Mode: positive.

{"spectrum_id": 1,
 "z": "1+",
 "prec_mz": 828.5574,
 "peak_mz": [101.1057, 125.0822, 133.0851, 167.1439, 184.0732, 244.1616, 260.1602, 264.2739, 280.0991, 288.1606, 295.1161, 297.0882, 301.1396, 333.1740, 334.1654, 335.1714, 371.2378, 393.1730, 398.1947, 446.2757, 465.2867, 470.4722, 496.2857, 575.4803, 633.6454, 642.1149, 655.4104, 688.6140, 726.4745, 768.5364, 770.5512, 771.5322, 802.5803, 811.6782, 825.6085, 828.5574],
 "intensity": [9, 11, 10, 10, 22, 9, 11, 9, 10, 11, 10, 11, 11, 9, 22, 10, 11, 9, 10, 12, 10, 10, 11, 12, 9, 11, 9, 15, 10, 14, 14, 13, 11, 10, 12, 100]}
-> Assigned ions: 771.5322 C46H76O7P+, 496.2857 C26H43NO6P+, 301.1396 C11H26O7P+, 184.0732 C5H15NO4P+. Fragments are those of a phosphatidylcholine. Mass fits PC 40:9, C48H78NO8P, as [M+H]+. RT = 658 s

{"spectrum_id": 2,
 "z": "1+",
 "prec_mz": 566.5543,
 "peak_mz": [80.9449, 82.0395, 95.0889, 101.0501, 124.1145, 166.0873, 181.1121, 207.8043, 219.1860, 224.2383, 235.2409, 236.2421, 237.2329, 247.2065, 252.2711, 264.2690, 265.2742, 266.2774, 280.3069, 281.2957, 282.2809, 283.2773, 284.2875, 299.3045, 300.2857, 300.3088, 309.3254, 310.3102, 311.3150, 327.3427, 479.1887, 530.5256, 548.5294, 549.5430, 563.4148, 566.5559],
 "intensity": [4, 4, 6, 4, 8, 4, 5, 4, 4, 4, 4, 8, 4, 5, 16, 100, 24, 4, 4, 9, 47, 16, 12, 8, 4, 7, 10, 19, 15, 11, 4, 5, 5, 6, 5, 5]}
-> Fragment formulas: 310.3102 C20H40NO+, 282.2809 C18H36NO+, 264.2690 C18H34N+, 247.2065 C17H27O+. [M+H]+ of Cer 18:1;O2/18:0, C36H71NO3 (rule-based lipid annotation). RT = 660 s

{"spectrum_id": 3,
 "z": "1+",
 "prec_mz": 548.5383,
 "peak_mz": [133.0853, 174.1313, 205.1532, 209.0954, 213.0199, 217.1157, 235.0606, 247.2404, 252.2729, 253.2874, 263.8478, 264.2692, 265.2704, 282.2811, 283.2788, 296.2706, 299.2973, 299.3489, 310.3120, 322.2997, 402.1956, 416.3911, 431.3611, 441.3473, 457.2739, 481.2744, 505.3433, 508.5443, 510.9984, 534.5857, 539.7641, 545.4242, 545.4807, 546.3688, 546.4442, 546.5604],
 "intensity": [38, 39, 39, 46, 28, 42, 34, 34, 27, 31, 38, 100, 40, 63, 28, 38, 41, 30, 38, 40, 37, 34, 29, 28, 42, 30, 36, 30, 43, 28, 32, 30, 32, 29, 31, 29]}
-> Fragment formulas: 310.3120 C20H40NO+, 282.2811 C18H36NO+, 264.2692 C18H34N+, 253.2874 C18H37+, 247.2404 C18H31+. Level 3: Cer 18:1;O2/18:0 | C36H71NO3 | [M+H-H2O]+. Double-bond positions are not determined. RT = 662 s

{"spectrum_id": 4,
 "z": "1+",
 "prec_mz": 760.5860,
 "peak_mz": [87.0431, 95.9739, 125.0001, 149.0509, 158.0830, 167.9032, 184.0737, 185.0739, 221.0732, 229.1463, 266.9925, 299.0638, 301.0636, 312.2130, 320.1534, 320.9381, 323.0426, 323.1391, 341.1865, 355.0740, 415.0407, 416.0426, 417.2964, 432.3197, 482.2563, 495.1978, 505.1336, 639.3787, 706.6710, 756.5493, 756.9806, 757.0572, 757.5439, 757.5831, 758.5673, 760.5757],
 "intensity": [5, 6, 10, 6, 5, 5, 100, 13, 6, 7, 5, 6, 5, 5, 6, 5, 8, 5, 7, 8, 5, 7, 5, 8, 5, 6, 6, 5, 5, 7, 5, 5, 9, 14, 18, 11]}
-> Assigned ions: 341.1865 C18H30O4P+, 323.1391 C17H24O4P+, 184.0737 C5H15NO4P+, 125.0001 C2H6O4P+, 87.0431 C4H7O2+. Lipid: PC 34:1 (C42H82NO8P, [M+H]+). Only the total of carbons and double bonds is known. RT = 704 s

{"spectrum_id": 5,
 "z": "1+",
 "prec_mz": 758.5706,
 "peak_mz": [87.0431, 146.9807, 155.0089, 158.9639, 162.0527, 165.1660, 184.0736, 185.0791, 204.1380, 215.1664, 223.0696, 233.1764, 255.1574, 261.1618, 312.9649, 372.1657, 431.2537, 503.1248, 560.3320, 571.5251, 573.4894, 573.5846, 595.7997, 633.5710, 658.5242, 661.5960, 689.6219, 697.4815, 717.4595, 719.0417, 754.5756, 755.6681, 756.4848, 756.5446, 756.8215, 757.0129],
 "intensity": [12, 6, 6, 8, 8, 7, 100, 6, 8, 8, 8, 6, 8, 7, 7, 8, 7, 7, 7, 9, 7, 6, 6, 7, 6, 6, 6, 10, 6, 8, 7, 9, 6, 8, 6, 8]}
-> Likely formula C42H80NO8P ([M+H]+, ion C42H81NO8P+). RT = 725 s

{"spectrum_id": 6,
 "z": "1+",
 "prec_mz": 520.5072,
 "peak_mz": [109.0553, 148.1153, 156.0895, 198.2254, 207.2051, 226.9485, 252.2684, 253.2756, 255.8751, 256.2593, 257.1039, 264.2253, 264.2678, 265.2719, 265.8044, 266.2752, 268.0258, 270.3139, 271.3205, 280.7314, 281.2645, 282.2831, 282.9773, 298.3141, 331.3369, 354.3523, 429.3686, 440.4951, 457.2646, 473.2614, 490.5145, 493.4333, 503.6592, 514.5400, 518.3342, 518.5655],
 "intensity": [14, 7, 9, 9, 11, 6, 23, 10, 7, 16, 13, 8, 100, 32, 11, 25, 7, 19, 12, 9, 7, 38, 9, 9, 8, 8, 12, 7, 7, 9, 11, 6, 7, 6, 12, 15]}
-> Main product ions: 331.3369 C24H43+, 270.3139 C18H40N+, 264.2678 C18H34N+, 252.2684 C17H34N+. Lipid: Cer 18:1;O2/16:0 (C34H67NO3, [M+H-H2O]+). Double-bond positions are not determined. RT = 754 s

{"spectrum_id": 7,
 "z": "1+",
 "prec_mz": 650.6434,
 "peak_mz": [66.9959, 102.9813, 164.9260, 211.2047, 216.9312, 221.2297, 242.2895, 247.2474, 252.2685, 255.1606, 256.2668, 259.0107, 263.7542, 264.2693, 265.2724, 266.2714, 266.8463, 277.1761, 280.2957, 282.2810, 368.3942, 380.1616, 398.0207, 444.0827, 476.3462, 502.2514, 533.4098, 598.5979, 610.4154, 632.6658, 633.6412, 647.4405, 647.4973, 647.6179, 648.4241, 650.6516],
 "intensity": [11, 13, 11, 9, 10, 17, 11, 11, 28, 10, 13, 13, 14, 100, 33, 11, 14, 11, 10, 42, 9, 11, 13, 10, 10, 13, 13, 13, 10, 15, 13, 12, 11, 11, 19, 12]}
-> Fragment formulas: 282.2810 C18H36NO+, 264.2693 C18H34N+. Head-group and chain ions give ceramide: Cer 18:1;O2/24:0, C42H83NO3, [M+H]+. RT = 756 s

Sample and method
Species named by the depositors: Homo sapiens
Mass spectrometer: maXis
Preparation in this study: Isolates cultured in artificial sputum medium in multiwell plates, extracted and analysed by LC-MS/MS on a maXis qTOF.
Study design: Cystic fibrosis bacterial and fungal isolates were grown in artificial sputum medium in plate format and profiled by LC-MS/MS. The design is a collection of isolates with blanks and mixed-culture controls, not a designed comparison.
Material: culture
Medium: artificial sputum medium
Title: CF Strains ASM Media
